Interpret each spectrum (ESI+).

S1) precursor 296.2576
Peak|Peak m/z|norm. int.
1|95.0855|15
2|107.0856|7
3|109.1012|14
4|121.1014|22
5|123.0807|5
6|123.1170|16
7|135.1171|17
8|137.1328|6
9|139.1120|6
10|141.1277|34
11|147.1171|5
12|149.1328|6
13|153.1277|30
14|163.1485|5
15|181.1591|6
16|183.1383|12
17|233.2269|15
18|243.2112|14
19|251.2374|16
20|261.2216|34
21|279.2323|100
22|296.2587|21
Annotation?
Ion formula C18H34NO2+; adduct and structure open. Retention 825 s.
Peak formulas, by exact mass: 296.2587: C18H34NO2+ precursor | 279.2323: C18H31O2+ | 261.2216: C18H29O+ | 251.2374: C17H31O+ | 243.2112: C18H27+ | 233.2269: C17H29+ | 183.1383: C11H19O2+ | 181.1591: C12H21O+ | 163.1485: C12H19+ | 153.1277: C10H17O+ | 149.1328: C11H17+ | 147.1171: C11H15+ | 141.1277: C9H17O+ | 139.1120: C9H15O+ | 137.1328: C10H17+ | 135.1171: C10H15+ | 123.1170: C9H15+ | 123.0807: C8H11O+ | 121.1014: C9H13+ | 109.1012: C8H13+ | 107.0856: C8H11+ | 95.0855: C7H11+

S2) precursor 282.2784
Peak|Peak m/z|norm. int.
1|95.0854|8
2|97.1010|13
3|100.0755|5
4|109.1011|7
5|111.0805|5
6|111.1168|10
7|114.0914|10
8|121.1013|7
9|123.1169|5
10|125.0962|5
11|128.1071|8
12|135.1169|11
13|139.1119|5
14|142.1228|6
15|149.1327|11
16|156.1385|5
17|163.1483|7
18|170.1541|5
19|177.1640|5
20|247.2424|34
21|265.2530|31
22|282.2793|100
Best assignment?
Lipid FA 18:1 amide (C18H35NO, [M+H]+), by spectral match. The chain is known only by its carbons and double bonds. Compound class: fatty acid amide. Retention 856 s.
Peak formulas, by exact mass: 282.2793: C18H36NO+ precursor | 265.2530: C18H33O+ | 247.2424: C18H31+ | 170.1541: C10H20NO+ | 156.1385: C9H18NO+ | 149.1327: C11H17+ | 142.1228: C8H16NO+ | 139.1119: C9H15O+ | 135.1169: C10H15+ | 128.1071: C7H14NO+ | 125.0962: C8H13O+ | 123.1169: C9H15+ | 121.1013: C9H13+ | 114.0914: C6H12NO+ | 111.1168: C8H15+ | 111.0805: C7H11O+ | 109.1011: C8H13+ | 100.0755: C5H10NO+ | 97.1010: C7H13+ | 95.0854: C7H11+

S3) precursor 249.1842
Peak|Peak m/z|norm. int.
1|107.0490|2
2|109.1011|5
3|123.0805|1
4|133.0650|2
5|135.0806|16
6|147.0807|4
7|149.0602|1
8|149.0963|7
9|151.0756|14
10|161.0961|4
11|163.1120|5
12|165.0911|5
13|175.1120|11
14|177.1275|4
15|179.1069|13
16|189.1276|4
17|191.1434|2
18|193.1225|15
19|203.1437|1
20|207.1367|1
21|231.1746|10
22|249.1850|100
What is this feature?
Ion C16H25O2+, likely [M+H]+ of C16H24O2; structure open. Retention 857 s.
Peak formulas, by exact mass: 249.1850: C16H25O2+ precursor | 231.1746: C16H23O+ | 203.1437: C14H19O+ | 193.1225: C12H17O2+ | 191.1434: C13H19O+ | 189.1276: C13H17O+ | 179.1069: C11H15O2+ | 177.1275: C12H17O+ | 175.1120: C12H15O+ | 165.0911: C10H13O2+ | 163.1120: C11H15O+ | 161.0961: C11H13O+ | 151.0756: C9H11O2+ | 149.0963: C10H13O+ | 149.0602: C9H9O2+ | 147.0807: C10H11O+ | 135.0806: C9H11O+ | 133.0650: C9H9O+ | 123.0805: C8H11O+ | 109.1011: C8H13+ | 107.0490: C7H7O+

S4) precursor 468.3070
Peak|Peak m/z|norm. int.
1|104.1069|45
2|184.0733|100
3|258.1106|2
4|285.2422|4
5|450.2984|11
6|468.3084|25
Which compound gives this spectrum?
Lipid: LPC 14:0 (C22H46NO7P, [M+H]+). Retention 858 s.
Peak formulas, by exact mass: 468.3084: C22H47NO7P+ precursor | 450.2984: C22H45NO6P+ | 184.0733: C5H15NO4P+ | 104.1069: C5H14NO+

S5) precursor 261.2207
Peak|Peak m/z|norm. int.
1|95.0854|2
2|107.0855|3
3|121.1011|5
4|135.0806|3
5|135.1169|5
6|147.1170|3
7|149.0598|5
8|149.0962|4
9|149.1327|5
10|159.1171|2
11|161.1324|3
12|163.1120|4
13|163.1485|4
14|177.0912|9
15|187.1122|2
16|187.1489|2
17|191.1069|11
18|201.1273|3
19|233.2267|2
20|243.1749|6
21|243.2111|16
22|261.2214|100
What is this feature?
Ion formula C18H29O+; adduct and structure open. Retention 860 s.
Peak formulas, by exact mass: 261.2214: C18H29O+ precursor | 243.2111: C18H27+ | 233.2267: C17H29+ | 187.1489: C14H19+ | 163.1485: C12H19+ | 163.1120: C11H15O+ | 161.1324: C12H17+ | 159.1171: C12H15+ | 149.1327: C11H17+ | 149.0962: C10H13O+ | 147.1170: C11H15+ | 135.1169: C10H15+ | 135.0806: C9H11O+ | 121.1011: C9H13+ | 107.0855: C8H11+ | 95.0854: C7H11+

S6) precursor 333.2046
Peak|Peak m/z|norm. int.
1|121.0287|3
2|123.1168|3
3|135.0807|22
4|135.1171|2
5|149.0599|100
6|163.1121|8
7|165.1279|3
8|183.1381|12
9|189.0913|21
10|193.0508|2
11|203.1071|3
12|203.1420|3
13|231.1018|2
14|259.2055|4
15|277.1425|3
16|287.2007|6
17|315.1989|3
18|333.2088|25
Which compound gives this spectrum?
Ion formula C20H29O4+; adduct and structure open. Retention 861 s.
Peak formulas, by exact mass: 333.2088: C20H29O4+ precursor | 287.2007: C19H27O2+ | 189.0913: C12H13O2+ | 183.1381: C11H19O2+ | 163.1121: C11H15O+ | 149.0599: C9H9O2+ | 135.0807: C9H11O+

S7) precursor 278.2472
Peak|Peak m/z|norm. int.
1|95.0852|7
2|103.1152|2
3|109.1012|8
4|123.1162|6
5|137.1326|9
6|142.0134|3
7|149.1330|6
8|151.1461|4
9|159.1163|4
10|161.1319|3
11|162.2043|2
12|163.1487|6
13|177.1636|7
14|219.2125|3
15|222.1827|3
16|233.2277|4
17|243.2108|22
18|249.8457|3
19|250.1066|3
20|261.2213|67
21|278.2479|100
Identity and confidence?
Ion formula C18H32NO+; adduct and structure open. Retention 865 s.
Peak formulas, by exact mass: 278.2479: C18H32NO+ precursor | 261.2213: C18H29O+ | 243.2108: C18H27+ | 177.1636: C13H21+ | 163.1487: C12H19+ | 161.1319: C12H17+ | 149.1330: C11H17+ | 137.1326: C10H17+ | 123.1162: C9H15+ | 109.1012: C8H13+ | 95.0852: C7H11+

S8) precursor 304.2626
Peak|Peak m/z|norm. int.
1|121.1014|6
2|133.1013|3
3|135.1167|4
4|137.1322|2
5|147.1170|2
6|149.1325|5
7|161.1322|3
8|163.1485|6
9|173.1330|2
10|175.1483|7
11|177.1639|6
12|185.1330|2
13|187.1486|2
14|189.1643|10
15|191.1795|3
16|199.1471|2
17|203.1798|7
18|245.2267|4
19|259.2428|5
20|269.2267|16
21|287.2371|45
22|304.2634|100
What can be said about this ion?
Ion formula C20H34NO+; adduct and structure open. Class: Fatty Acyls. Retention 866 s.
Peak formulas, by exact mass: 304.2634: C20H34NO+ precursor | 287.2371: C20H31O+ | 269.2267: C20H29+ | 259.2428: C19H31+ | 245.2267: C18H29+ | 203.1798: C15H23+ | 191.1795: C14H23+ | 189.1643: C14H21+ | 187.1486: C14H19+ | 177.1639: C13H21+ | 175.1483: C13H19+ | 173.1330: C13H17+ | 163.1485: C12H19+ | 161.1322: C12H17+ | 149.1325: C11H17+ | 147.1170: C11H15+ | 137.1322: C10H17+ | 135.1167: C10H15+ | 133.1013: C10H13+ | 121.1014: C9H13+

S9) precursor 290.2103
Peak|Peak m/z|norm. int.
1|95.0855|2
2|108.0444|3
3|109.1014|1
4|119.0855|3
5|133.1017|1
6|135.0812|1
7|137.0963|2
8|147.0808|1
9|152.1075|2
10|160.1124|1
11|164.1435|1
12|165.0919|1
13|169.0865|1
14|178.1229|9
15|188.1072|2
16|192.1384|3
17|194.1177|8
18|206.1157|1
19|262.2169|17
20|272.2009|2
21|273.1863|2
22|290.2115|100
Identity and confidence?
Ion formula C18H28NO2+; adduct and structure open. Retention 877 s.
Peak formulas, by exact mass: 290.2115: C18H28NO2+ precursor | 273.1863: C18H25O2+ | 272.2009: C18H26NO+ | 262.2169: C17H28NO+ | 194.1177: C11H16NO2+ | 192.1384: C12H18NO+ | 188.1072: C12H14NO+ | 178.1229: C11H16NO+ | 165.0919: C10H13O2+ | 164.1435: C11H18N+ | 160.1124: C11H14N+ | 152.1075: C9H14NO+ | 147.0808: C10H11O+ | 137.0963: C9H13O+ | 135.0812: C9H11O+ | 133.1017: C10H13+ | 119.0855: C9H11+ | 109.1014: C8H13+ | 108.0444: C6H6NO+ | 95.0855: C7H11+

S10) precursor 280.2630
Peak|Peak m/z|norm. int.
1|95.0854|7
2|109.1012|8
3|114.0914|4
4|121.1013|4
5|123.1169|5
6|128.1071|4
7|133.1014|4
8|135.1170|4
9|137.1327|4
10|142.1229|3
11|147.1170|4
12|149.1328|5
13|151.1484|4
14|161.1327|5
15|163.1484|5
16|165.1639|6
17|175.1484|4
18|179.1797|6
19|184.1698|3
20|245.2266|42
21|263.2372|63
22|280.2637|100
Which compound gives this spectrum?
Ion formula C18H34NO+; adduct and structure open. Class: Fatty Acyls. Retention 888 s.
Peak formulas, by exact mass: 280.2637: C18H34NO+ precursor | 263.2372: C18H31O+ | 245.2266: C18H29+ | 184.1698: C11H22NO+ | 179.1797: C13H23+ | 165.1639: C12H21+ | 163.1484: C12H19+ | 151.1484: C11H19+ | 149.1328: C11H17+ | 147.1170: C11H15+ | 142.1229: C8H16NO+ | 137.1327: C10H17+ | 135.1170: C10H15+ | 133.1014: C10H13+ | 128.1071: C7H14NO+ | 123.1169: C9H15+ | 121.1013: C9H13+ | 114.0914: C6H12NO+ | 109.1012: C8H13+ | 95.0854: C7H11+

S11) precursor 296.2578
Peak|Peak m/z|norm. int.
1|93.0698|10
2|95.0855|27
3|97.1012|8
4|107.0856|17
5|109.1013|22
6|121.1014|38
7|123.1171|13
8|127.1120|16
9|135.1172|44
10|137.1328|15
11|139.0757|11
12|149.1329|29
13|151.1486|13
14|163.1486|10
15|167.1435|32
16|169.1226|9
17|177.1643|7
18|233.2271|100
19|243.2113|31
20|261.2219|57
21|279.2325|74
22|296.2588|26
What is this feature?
Ion formula C18H34NO2+; adduct and structure open. Retention 889 s.
Peak formulas, by exact mass: 296.2588: C18H34NO2+ precursor | 279.2325: C18H31O2+ | 261.2219: C18H29O+ | 243.2113: C18H27+ | 233.2271: C17H29+ | 177.1643: C13H21+ | 169.1226: C10H17O2+ | 167.1435: C11H19O+ | 163.1486: C12H19+ | 151.1486: C11H19+ | 149.1329: C11H17+ | 139.0757: C8H11O2+ | 137.1328: C10H17+ | 135.1172: C10H15+ | 127.1120: C8H15O+ | 123.1171: C9H15+ | 121.1014: C9H13+ | 109.1013: C8H13+ | 107.0856: C8H11+ | 97.1012: C7H13+ | 95.0855: C7H11+ | 93.0698: C7H9+

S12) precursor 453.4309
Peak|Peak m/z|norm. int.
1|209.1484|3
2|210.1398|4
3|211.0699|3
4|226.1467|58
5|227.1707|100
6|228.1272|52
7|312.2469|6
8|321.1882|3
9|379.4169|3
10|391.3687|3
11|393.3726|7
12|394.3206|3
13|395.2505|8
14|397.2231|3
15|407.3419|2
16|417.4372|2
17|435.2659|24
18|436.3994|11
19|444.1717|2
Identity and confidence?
No confident match or formula. Retention 917 s.

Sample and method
Source: Homo sapiens
MS platform: LTQ Orbitrap Velos
Study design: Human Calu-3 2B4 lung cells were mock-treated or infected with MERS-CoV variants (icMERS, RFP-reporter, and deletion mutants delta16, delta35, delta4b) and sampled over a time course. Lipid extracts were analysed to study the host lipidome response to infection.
Method: lipidomics, positive mode
Treatment: MERS-CoV delta16 mutant infection
Time: 12 hours
Material: Calu-3 2B4 cells
Data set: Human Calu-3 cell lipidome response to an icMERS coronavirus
